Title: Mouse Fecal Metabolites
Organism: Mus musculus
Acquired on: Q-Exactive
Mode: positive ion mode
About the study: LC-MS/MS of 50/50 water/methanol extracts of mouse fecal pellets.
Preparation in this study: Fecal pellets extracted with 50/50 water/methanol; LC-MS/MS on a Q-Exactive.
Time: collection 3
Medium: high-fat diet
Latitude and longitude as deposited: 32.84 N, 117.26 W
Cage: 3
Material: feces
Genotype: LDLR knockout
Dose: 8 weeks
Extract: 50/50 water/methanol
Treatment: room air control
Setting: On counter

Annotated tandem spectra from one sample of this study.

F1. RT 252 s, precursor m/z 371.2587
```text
[81.070,12] [C6H9+]
[95.085,14] [C7H11+]
[107.086,12] [C8H11+]
[109.101,12] [C8H13+]
[121.101,12] [C9H13+]
[133.101,14] [C10H13+]
[135.117,14] [C10H15+]
[145.101,14] [C11H13+]
[147.117,22] [C11H15+]
[159.117,38] [C12H15+]
[161.132,22] [C12H17+]
[173.133,16] [C13H17+]
[337.252,19]
[355.263,100]
```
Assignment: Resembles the [M+H-2H2O]+ spectrum of Muricholic acid (CC(CCC(=O)O)C1CCC2C3C(O)C(O)C4CC(O)CCC4(C)C3CCC12C, m/z 373.2737); the precursor differs by -H2. That gives C24H35O3+. The link is tentative.

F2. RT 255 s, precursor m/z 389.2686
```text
[81.070,36] [C6H9+]
[95.085,45] [C7H11+]
[107.085,34] [C8H11+]
[121.101,33] [C9H13+]
[133.101,32] [C10H13+]
[135.117,37] [C10H15+]
[145.101,38] [C11H13+]
[147.117,47] [C11H15+]
[159.117,53] [C12H15+]
[335.236,71] [C24H31O+ (loss of 3 H2O)]
[353.247,100] [C24H33O2+ (loss of 2 H2O)]
[354.250,31]
[355.262,38]
[371.258,43] [C24H35O3+ (loss of H2O)]
```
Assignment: Ion formula C24H37O4+; adduct and structure open. Class: Steroids and steroid derivatives. May be an in-source fragment. (p = 1.00)

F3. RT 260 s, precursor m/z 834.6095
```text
[147.117,5] [C11H15+]
[159.117,5] [C12H15+]
[161.132,5] [C12H17+]
[213.164,4] [C16H21+]
[231.174,4]
[247.169,7] [C16H23O2+]
[261.184,4]
[337.252,4] [C24H33O+]
[355.263,51] [C24H35O2+]
[356.266,14]
[373.273,100] [C24H37O3+]
[374.277,28]
[391.284,5] [C24H39O4+]
[426.321,6] [C24H44NO5+]
```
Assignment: Ion formula C48H84NO10+; adduct and structure open. (p = 0.95)

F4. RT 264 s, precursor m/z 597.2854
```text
[126.022,46] [C2H8NO3S+]
[135.117,7] [C10H15+]
[149.133,8] [C11H17+]
[161.133,8] [C12H17+]
[175.148,10] [C13H19+]
[201.164,16] [C15H21+]
[208.064,16] [C7H14NO4S+]
[215.180,12] [C16H23+]
[321.258,8]
[339.268,16] [C24H35O+]
[464.283,100]
[465.286,33]
[466.285,6]
[482.294,11] [C23H48NO5S2+]
```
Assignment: [M+NH4]+ of C26H45NO9S2: Taurochenodeoxycholic acid 3-sulfate, CC(CCC(=O)NCCS(=O)(=O)O)C1CCC2C3C(O)CC4CC(OS(=O)(=O)O)CCC4(C)C3CCC12C, or an isomer much like it. Class: Steroids and steroid derivatives. (p = 0.91).
Possible structures for C26H45NO9S2 [M+NH4]+ (probability): Taurochenodeoxycholic acid 3-sulfate, CC(CCC(=O)NCCS(=O)(=O)O)C1CCC2C3C(O)CC4CC(OS(=O)(=O)O)CCC4(C)C3CCC12C: 0.38 | Taurochenodeoxycholic acid 7-sulfate, CC(CCC(=O)NCCS(=O)(=O)O)C1CCC2C3C(OS(=O)(=O)O)CC4CC(O)CCC4(C)C3CCC12C: 0.12 | taurodeoxycholic acid 3-sulfate, CC(CCC(=O)NCCS(=O)(=O)O)C1CCC2C3CCC4CC(OS(=O)(=O)O)CCC4(C)C3CC(O)C12C: 0.09 | not listed: 0.41

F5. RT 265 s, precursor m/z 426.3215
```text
[107.086,6] [C8H11+]
[133.101,6] [C10H13+]
[145.101,6] [C11H13+]
[147.117,8] [C11H15+]
[159.117,9] [C12H15+]
[161.132,7] [C12H17+]
[213.164,9] [C16H21+]
[245.154,6]
[247.169,5]
[337.252,9] [C24H33O+ (loss of H11NO4)]
[355.263,100] [C24H35O2+ (loss of H9NO3)]
[356.267,34]
[373.274,64] [C24H37O3+ (loss of 2 H2O + NH3)]
[374.277,20]
```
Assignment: [M+NH4]+ of cholic acid (C24H40O5); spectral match. CC(CCC(=O)O)C1CCC2C3C(O)CC4CC(O)CCC4(C)C3CC(O)C12C. Class: Lipids and lipid-like molecules > Steroids and steroid derivatives.

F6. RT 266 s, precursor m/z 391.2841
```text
[81.070,13] [C6H9+]
[105.070,14] [C8H9+]
[133.101,15] [C10H13+]
[145.101,12] [C11H13+]
[147.117,14] [C11H15+]
[149.023,52] [C8H5O3+]
[159.117,31] [C12H15+]
[161.132,21] [C12H17+]
[213.164,13] [C16H21+]
[337.252,15] [C24H33O+ (loss of 3 H2O)]
[355.263,100] [C24H35O2+ (loss of 2 H2O)]
[356.266,32]
[373.273,32] [C24H37O3+ (loss of H2O)]
[374.277,11]
```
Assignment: Ion formula C24H39O4+; adduct and structure open. (p = 1.00)

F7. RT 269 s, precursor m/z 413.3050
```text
[81.070,22] [C6H9+]
[95.085,28] [C7H11+]
[97.101,23] [C7H13+]
[107.086,19] [C8H11+]
[109.101,20] [C8H13+]
[133.101,18] [C10H13+]
[145.101,21] [C11H13+]
[147.117,20] [C11H15+]
[159.117,29] [C12H15+]
[161.133,17] [C12H17+]
[395.295,50] [C27H39O2+ (loss of H2O)]
[396.298,18]
[397.310,39]
[413.305,100] [C27H41O3+ (precursor)]
```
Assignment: Ion formula C27H41O3+; adduct and structure open. Class: Steroids and steroid derivatives. (p = 1.00)

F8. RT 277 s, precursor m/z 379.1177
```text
[107.049,47] [C7H7O+]
[147.044,5] [C9H7O2+]
[153.018,7] [C7H5O4+]
[165.018,72] [C8H5O4+]
[166.021,7]
[181.050,11] [C9H9O4+]
[183.029,98] [C8H7O5+]
[184.032,9]
[191.034,7] [C10H7O4+]
[273.075,49] [C15H13O5+]
[274.078,10]
[285.075,100] [C16H13O5+ (loss of C6H6O)]
[286.078,21]
[287.091,9] [C16H15O5+ (loss of C6H4O)]
```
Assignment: C22H19O6+; most likely C22H18O6 as [M+H]+. No structure assigned. (p = 1.00).
Possible structures for C22H18O6 [M+H]+ (probability): Phelligrin A, O=C1CC(c2ccc(O)cc2)Oc2cc(O)c(Cc3ccccc3O)c(O)c21: 0.13 | O=C1CC(c2ccc(O)cc2)Oc2c(Cc3ccccc3O)c(O)cc(O)c21 (in silico): 0.04 | not listed: 0.83

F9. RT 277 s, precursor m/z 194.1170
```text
[58.066,18] [C3H8N+]
[69.070,7] [C5H9+]
[81.070,8] [C6H9+]
[93.070,7] [C7H9+]
[107.050,5] [C7H7O+ (loss of C4H9NO)]
[107.087,6] [C8H11+ (loss of C3H5NO2)]
[109.102,4] [C8H13+ (loss of C3H3NO2)]
[113.965,7]
[121.102,5]
[123.117,17] [C9H15+ (loss of C2HNO2)]
[131.976,6]
[135.044,58] [C8H7O2+ (loss of C3H9N)]
[135.117,7] [C10H15+ (loss of CHNO2)]
[194.118,100] [C11H16NO2+ (precursor)]
```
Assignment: Ion formula C11H16NO2+; adduct and structure open. (p = 1.00).
Possible structures for C11H16NO2 [M]+ (probability): (4-carboxyphenyl)methyl-trimethylazanium, C[N+](C)(C)Cc1ccc(C(=O)O)cc1: 0.30 | not listed: 0.70

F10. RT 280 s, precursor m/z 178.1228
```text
[56.965,2]
[58.066,21] [C3H8N+]
[88.022,6]
[91.054,13] [C7H7+ (loss of C4H9NO)]
[119.049,50] [C8H7O+ (loss of C3H9N)]
[120.053,6]
[121.066,3] [C8H9O+ (loss of C3H7N)]
[155.976,3]
[178.123,100] [C11H16NO+ (precursor)]
```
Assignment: Ion formula C11H16NO+; adduct and structure open. (p = 1.00).
Possible structures for C11H16NO [M]+ (probability): (3-formylphenyl)methyl-trimethylazanium, C[N+](C)(C)Cc1cccc(C=O)c1: 0.28 | (2-formylphenyl)methyl-trimethylazanium, C[N+](C)(C)Cc1ccccc1C=O: 0.27 | trimethyl(phenacyl)azanium, C[N+](C)(C)CC(=O)c1ccccc1: 0.16 | (4-formylphenyl)methyl-trimethylazanium, C[N+](C)(C)Cc1ccc(C=O)cc1: 0.04 | not listed: 0.25

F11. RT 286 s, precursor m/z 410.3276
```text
[81.070,13] [C6H9+]
[95.085,15] [C7H11+]
[107.085,11] [C8H11+]
[109.101,13] [C8H13+]
[121.103,11]
[135.117,14] [C10H15+]
[147.117,15] [C11H15+]
[149.132,10] [C11H17+]
[161.133,14] [C12H17+]
[201.164,10] [C15H21+]
[339.268,11] [C24H35O+ (loss of H9NO3)]
[357.278,100] [C24H37O2+ (loss of 2 H2O + NH3)]
[358.282,32]
[394.175,19]
```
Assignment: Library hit: ChenoDeoxyCholic acid; C24H40O4; [M+NH4]+; CC(CCC(=O)O)C1CCC2C3C(O)CC4CC(O)CCC4(C)C3CCC12C. Could also be Deoxycholic acid (CC(CCC(=O)O)C1CCC2C3CCC4CC(O)CCC4(C)C3CC(O)C12C).

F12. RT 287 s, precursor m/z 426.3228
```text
[81.070,23] [C6H9+]
[95.087,19] [C7H11+]
[107.086,18] [C8H11+]
[109.101,16]
[121.103,16]
[147.117,16] [C11H15+]
[149.096,83]
[159.117,16] [C12H15+]
[161.135,17]
[285.242,31]
[355.263,100] [C24H35O2+ (loss of H9NO3)]
[356.267,33]
[373.273,91] [C24H37O3+ (loss of 2 H2O + NH3)]
[374.277,31]
```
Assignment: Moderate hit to cholic acid, C1(C(C)CCC(=O)O)CCC2C3C(O)CC4CC(O)CCC4(C)C3CC(O)C12C; C24H40O5 as [M+NH4]+. The formula is firmer than the structure. Class: Steroids and steroid derivatives.

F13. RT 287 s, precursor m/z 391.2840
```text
[107.085,10] [C8H11+]
[145.101,59] [C11H13+]
[147.117,12] [C11H15+]
[149.132,23] [C11H17+]
[199.148,13] [C15H19+]
[201.164,11] [C15H21+]
[213.164,11] [C16H21+]
[215.179,14] [C16H23+]
[309.256,100] [C23H33+ (loss of CH6O4)]
[310.260,29]
[337.252,22] [C24H33O+ (loss of 3 H2O)]
[355.263,58] [C24H35O2+ (loss of 2 H2O)]
[356.266,18]
[373.273,26] [C24H37O3+ (loss of H2O)]
```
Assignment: [M+H]+, C24H38O4, CC(CCC(=O)O)C1CCC2C3CCC4CC(O)CCC4(C)C3CC(=O)C12C, 12-Ketolithocholic acid [level 2]. Belongs to Lipids and lipid-like molecules / Steroids and steroid derivatives.

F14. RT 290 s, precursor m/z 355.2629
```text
[81.070,12] [C6H9+]
[95.085,11] [C7H11+]
[107.085,11] [C8H11+]
[109.101,11] [C8H13+]
[145.101,67] [C11H13+]
[147.117,14] [C11H15+]
[149.132,30] [C11H17+]
[161.132,11] [C12H17+]
[199.148,12] [C15H19+]
[215.179,10] [C16H23+]
[309.257,100] [C23H33+ (loss of CH2O2)]
[310.260,30]
[337.252,14] [C24H33O+ (loss of H2O)]
[355.263,80] [C24H35O2+ (precursor)]
```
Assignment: Ion formula C24H35O2+; adduct and structure open. Class: Steroids and steroid derivatives. May be an in-source fragment. (p = 1.00)

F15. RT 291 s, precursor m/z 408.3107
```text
[145.101,34] [C11H13+]
[149.132,14] [C11H17+]
[213.164,8] [C16H21+]
[215.179,12] [C16H23+]
[309.257,100] [C23H33+ (loss of CH9NO4)]
[310.260,31]
[337.252,28] [C24H33O+ (loss of H9NO3)]
[338.255,8]
[355.263,82] [C24H35O2+ (loss of 2 H2O + NH3)]
[356.266,24]
[373.273,88] [C24H37O3+ (loss of H2O + NH3)]
[374.277,28]
[391.284,27] [C24H39O4+ (loss of NH3)]
[392.288,8]
```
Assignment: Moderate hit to 12-Ketolithocholic acid, CC(CCC(=O)O)C1CCC2C3CCC4CC(O)CCC4(C)C3CC(=O)C12C; C24H38O4 as [M+NH4]+. The formula is firmer than the structure.

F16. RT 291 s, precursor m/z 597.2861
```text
[126.022,45] [C2H8NO3S+]
[149.132,6] [C11H17+]
[161.132,11] [C12H17+]
[175.148,9] [C13H19+]
[180.102,13] [C10H14NO2+]
[201.164,17] [C15H21+]
[208.064,14] [C7H14NO4S+]
[215.180,11] [C16H23+]
[321.258,7]
[339.268,16] [C24H35O+]
[464.283,100]
[465.286,36]
[466.284,8] [C22H44NO7S+]
[482.294,9] [C23H48NO5S2+]
```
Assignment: [M+NH4]+ of C26H45NO9S2: Taurochenodeoxycholic acid 3-sulfate, CC(CCC(=O)NCCS(=O)(=O)O)C1CCC2C3C(O)CC4CC(OS(=O)(=O)O)CCC4(C)C3CCC12C, or an isomer much like it. Class: Steroids and steroid derivatives. (p = 0.91).
Possible structures for C26H45NO9S2 [M+NH4]+ (probability): Taurochenodeoxycholic acid 3-sulfate, CC(CCC(=O)NCCS(=O)(=O)O)C1CCC2C3C(O)CC4CC(OS(=O)(=O)O)CCC4(C)C3CCC12C: 0.38 | Taurochenodeoxycholic acid 7-sulfate, CC(CCC(=O)NCCS(=O)(=O)O)C1CCC2C3C(OS(=O)(=O)O)CC4CC(O)CCC4(C)C3CCC12C: 0.12 | taurodeoxycholic acid 3-sulfate, CC(CCC(=O)NCCS(=O)(=O)O)C1CCC2C3CCC4CC(OS(=O)(=O)O)CCC4(C)C3CC(O)C12C: 0.09 | not listed: 0.41

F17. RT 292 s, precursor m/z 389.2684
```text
[145.101,46] [C11H13+]
[147.117,78] [C11H15+]
[159.117,16] [C12H15+]
[161.132,16] [C12H17+]
[199.148,17] [C15H19+]
[213.164,17] [C16H21+]
[309.256,37] [C23H33+ (loss of CH4O4)]
[325.252,100] [C23H33O+ (loss of CH2O2 + H2O)]
[326.255,32]
[353.247,28] [C24H33O2+ (loss of 2 H2O)]
[355.263,44]
[371.258,58] [C24H35O3+ (loss of H2O)]
[372.261,21]
[373.273,16]
```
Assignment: Ion formula C24H37O4+; adduct and structure open. Class: Steroids and steroid derivatives. (p = 1.00)

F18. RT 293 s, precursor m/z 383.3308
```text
[81.070,52] [C6H9+]
[95.085,46] [C7H11+]
[107.085,22] [C8H11+]
[109.101,44] [C8H13+]
[121.101,25] [C9H13+]
[123.117,20] [C9H15+]
[133.101,20] [C10H13+]
[135.117,23] [C10H15+]
[147.117,25] [C11H15+]
[149.133,19] [C11H17+]
[159.117,22] [C12H15+]
[161.132,29] [C12H17+]
[175.148,20] [C13H19+]
[383.331,100] [C27H43O+ (precursor)]
```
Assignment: Ion formula C27H43O+; adduct and structure open. (p = 1.00).
Possible structures for C27H46O3 [M+H-2H2O]+ (probability): Dihydroxycholesterol, CC(CCCC(C)C1CCC2C3CC=C4CC(O)CCC4(C)C3CCC12C)C(O)O: 0.06 | CC(CCCC(C)C1CCC2C3CC=C4CC(O)CCC4(C)C3CCC12C)COO: 0.04 | not listed: 0.90

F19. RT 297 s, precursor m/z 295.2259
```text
[67.055,80] [C5H7+]
[71.086,92] [C5H11+]
[81.070,99] [C6H9+]
[83.086,47] [C6H11+]
[93.070,74] [C7H9+]
[95.085,78] [C7H11+]
[97.101,62] [C7H13+]
[99.080,78] [C6H11O+]
[107.086,62] [C8H11+]
[109.101,54] [C8H13+]
[121.101,47] [C9H13+]
[125.096,49] [C8H13O+]
[151.112,52] [C10H15O+]
[277.216,100] [C18H29O2+ (loss of H2O)]
```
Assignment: Ion formula C18H31O3+; adduct and structure open. (p = 1.00)

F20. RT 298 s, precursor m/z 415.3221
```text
[81.070,19] [C6H9+]
[95.085,22] [C7H11+]
[107.085,15] [C8H11+]
[109.101,14] [C8H13+]
[119.086,100] [C9H11+]
[120.089,12]
[121.101,15] [C9H13+]
[135.117,17] [C10H15+]
[147.117,13] [C11H15+]
[149.132,12] [C11H17+]
[161.132,18] [C12H17+]
[175.148,11] [C13H19+]
[215.179,15] [C16H23+]
[357.279,10]
```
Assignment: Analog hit: Obeticholic acid | CCC1C(O)C2C3CCC(C(C)CCC(=O)O)C3(C)CCC2C2(C)CCC(O)CC12 | [M+H-H2O]+ | delta +12.0000 | +C. Ion formula C27H43O3+. The scaffold is a hypothesis.
